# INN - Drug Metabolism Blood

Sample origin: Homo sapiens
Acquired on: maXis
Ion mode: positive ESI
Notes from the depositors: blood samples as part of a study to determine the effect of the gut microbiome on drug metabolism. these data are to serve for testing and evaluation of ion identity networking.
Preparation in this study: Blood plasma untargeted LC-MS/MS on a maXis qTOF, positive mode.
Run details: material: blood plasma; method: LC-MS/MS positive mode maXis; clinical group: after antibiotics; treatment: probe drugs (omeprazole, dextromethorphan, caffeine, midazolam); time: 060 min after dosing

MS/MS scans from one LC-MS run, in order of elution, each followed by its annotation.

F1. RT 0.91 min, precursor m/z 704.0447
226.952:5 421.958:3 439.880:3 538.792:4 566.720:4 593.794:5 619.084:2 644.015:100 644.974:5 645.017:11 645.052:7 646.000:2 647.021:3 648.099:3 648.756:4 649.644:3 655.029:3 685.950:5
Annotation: Best formula C19H21ClF3N3O20 as [M+H]+; not identified further.
Assigned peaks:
- 644.974: C16H13ClF3N2O20+ (loss of C3H9N)

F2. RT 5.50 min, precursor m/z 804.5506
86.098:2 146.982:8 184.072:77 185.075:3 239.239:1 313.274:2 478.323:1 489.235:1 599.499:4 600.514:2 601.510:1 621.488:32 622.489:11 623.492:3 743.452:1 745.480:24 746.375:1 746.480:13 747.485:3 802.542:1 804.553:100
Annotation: Composition C44H80NNaO8P+; not identified further. Class: Glycerophospholipids. Confidence 0.98.
Assigned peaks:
- 146.982: C2H5NaO4P+
- 745.480: C41H71NaO8P+ (loss of C3H9N)
- 746.480: C40H70NNaO8P+ (loss of C4H10)
- 804.553: precursor

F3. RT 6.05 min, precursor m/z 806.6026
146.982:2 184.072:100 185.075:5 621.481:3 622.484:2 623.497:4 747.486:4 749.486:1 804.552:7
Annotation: Precursor ion composition C47H85NO7P+; no structure assigned.
Assigned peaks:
- 184.072: C5H15NO4P+

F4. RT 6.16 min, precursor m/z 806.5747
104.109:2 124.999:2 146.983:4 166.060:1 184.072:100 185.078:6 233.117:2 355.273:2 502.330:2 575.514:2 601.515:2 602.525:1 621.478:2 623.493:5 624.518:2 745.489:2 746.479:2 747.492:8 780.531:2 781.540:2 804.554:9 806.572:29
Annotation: Likely formula C46H80NO8P ([M+H]+, ion C46H81NO8P+). Confidence 0.91.
Assigned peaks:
- 184.072: C5H15NO4P+
- 747.492: C43H72O8P+ (loss of C3H9N)
- 806.572: precursor

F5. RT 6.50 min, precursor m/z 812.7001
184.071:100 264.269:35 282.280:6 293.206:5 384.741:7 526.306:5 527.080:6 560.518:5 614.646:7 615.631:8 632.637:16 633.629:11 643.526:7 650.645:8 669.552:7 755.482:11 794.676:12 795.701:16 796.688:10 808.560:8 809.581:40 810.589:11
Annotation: [M+H]+ of HexCer 18:1;O2/24:0, C48H93NO8 (rule-based lipid annotation). Double-bond positions are not determined.
Assigned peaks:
- 264.269: C18H34N+
- 282.280: C18H36NO+
- 632.637: C42H82NO2+
- 633.629: C46H81+
- 650.645: C42H84NO3+
